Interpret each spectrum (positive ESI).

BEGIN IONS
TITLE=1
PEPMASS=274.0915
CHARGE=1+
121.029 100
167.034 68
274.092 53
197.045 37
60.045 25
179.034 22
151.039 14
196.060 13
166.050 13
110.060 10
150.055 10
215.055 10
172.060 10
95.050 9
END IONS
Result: Ion formula C11H16NO7+; adduct and structure open. Confidence 1.00. Retention 15.0 min.
Peak assignments: 274.092 C11H16NO7+ precursor; 215.055 C9H11O6+; 197.045 C9H9O5+; 196.060 C9H10NO4+; 179.034 C9H7O4+; 172.060 C7H10NO4+; 167.034 C8H7O4+; 166.050 C8H8NO3+; 151.039 C8H7O3+; 150.055 C8H8NO2+; 121.029 C7H5O2+; 110.060 C6H8NO+; 95.050 C6H7O+; 60.045 C2H6NO+

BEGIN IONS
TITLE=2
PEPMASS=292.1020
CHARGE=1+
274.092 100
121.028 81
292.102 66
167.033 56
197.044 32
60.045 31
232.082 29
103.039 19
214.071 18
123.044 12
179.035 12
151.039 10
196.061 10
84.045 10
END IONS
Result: Ion formula C11H18NO8+; adduct and structure open. Class: Organooxygen compounds. Confidence 1.00. Retention 15.0 min.
Peak assignments: 292.102 C11H18NO8+ precursor; 274.092 C11H16NO7+; 232.082 C9H14NO6+; 214.071 C9H12NO5+; 197.044 C9H9O5+; 196.061 C9H10NO4+; 179.035 C9H7O4+; 167.033 C8H7O4+; 151.039 C8H7O3+; 123.044 C7H7O2+; 121.028 C7H5O2+; 103.039 C4H7O3+; 84.045 C4H6NO+; 60.045 C2H6NO+

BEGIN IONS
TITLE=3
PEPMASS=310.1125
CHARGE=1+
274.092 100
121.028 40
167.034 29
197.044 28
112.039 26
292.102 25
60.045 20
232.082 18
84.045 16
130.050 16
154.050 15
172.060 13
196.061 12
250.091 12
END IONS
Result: Likely formula C11H19NO9 ([M+H]+, ion C11H20NO9+). Class: Organooxygen compounds. Confidence 0.96. Retention 15.1 min.
Ranked candidates for C11H19NO9 [M+H]+: N-acetylneuraminate, CC(=O)NC1C(O)CC(O)(C(=O)O)OC1C(O)C(O)CO (0.30); Aceneuramic acid, CC(=O)NC(C(O)CC(=O)C(=O)O)C(O)C(O)C(O)CO (0.10); CC(=O)NC1C(O)CC(O)(C(=O)O)OC(CO)C(O)C1O (0.04); CC(=O)NC1C(C(=O)O)OC(C(O)C(O)CO)C(O)C1O (0.03); other (0.53)
Peak assignments: 274.092 C11H16NO7+; 232.082 C9H14NO6+; 196.061 C9H10NO4+; 172.060 C7H10NO4+; 167.034 C8H7O4+; 154.050 C7H8NO3+; 130.050 C5H8NO3+; 121.028 C7H5O2+; 112.039 C5H6NO2+; 84.045 C4H6NO+; 60.045 C2H6NO+

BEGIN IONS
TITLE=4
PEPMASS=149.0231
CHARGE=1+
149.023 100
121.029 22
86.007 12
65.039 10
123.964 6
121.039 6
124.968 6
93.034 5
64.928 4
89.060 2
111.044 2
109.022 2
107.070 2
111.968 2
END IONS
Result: Ion formula C8H5O3+; adduct and structure open. Possibly formed in the source. Confidence 0.99. Retention 15.1 min.
Peak assignments: 149.023 C8H5O3+ precursor; 121.029 C7H5O2+; 93.034 C6H5O+; 65.039 C5H5+

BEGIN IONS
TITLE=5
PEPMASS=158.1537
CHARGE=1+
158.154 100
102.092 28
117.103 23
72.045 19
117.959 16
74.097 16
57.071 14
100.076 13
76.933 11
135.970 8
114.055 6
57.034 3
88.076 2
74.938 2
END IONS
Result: Likely formula C9H19NO ([M+H]+, ion C9H20NO+). Confidence 0.98. Retention 15.2 min.
Ranked candidates for C9H19NO [M+H]+: isovaleryl diethylamide, CCN(CC)C(=O)CC(C)C (0.09); N,N-diethylpentanamide, CCCCC(=O)N(CC)CC (0.04); N-(2-methylpropyl)pentanamide, CCCCC(=O)NCC(C)C (0.03); other (0.84)
Peak assignments: 158.154 C9H20NO+ precursor; 102.092 C5H12NO+; 100.076 C5H10NO+; 88.076 C4H10NO+; 74.097 C4H12N+; 72.045 C3H6NO+; 57.071 C4H9+; 57.034 C3H5O+

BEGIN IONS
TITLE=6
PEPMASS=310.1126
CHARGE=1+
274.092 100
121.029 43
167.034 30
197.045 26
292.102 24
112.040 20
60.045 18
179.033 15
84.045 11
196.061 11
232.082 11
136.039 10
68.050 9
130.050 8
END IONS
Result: N-acetylneuraminate, C11H19NO9, [M+H]+, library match (level 2). SMILES CC(=O)NC1C(O)CC(O)(C(=O)O)OC1C(O)C(O)CO Ambiguous: Aceneuramic acid (CC(=O)NC(C(O)CC(=O)C(=O)O)C(O)C(O)C(O)CO) fits too. Retention 15.2 min.
Peak assignments: 292.102 C11H18NO8+; 274.092 C11H16NO7+; 232.082 C9H14NO6+; 197.045 C9H9O5+; 196.061 C9H10NO4+; 179.033 C9H7O4+; 167.034 C8H7O4+; 136.039 C7H6NO2+; 130.050 C5H8NO3+; 121.029 C7H5O2+; 112.040 C5H6NO2+; 84.045 C4H6NO+; 68.050 C4H6N+; 60.045 C2H6NO+

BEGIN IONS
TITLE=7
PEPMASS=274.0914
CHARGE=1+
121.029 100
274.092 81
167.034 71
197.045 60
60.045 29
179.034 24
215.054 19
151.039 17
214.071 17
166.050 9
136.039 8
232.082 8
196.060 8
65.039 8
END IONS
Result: Ion formula C11H16NO7+; adduct and structure open. Class: Organooxygen compounds. Confidence 1.00. Retention 15.2 min.
Peak assignments: 274.092 C11H16NO7+ precursor; 232.082 C9H14NO6+; 215.054 C9H11O6+; 214.071 C9H12NO5+; 197.045 C9H9O5+; 196.060 C9H10NO4+; 179.034 C9H7O4+; 167.034 C8H7O4+; 166.050 C8H8NO3+; 151.039 C8H7O3+; 136.039 C7H6NO2+; 121.029 C7H5O2+; 65.039 C5H5+; 60.045 C2H6NO+

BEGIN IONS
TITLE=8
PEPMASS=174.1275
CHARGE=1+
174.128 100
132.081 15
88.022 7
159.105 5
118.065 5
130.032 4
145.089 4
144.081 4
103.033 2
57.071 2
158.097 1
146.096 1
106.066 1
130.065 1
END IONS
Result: Ion formula C12H16N+; adduct and structure open. Confidence 1.00. Retention 15.2 min.
Peak assignments: 174.128 C12H16N+ precursor; 159.105 C11H13N+•; 158.097 C11H12N+; 146.096 C10H12N+; 145.089 C10H11N+•; 144.081 C10H10N+; 132.081 C9H10N+; 130.065 C9H8N+; 118.065 C8H8N+; 106.066 C7H8N+; 57.071 C4H9+

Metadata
Run type: pooled QC
Title: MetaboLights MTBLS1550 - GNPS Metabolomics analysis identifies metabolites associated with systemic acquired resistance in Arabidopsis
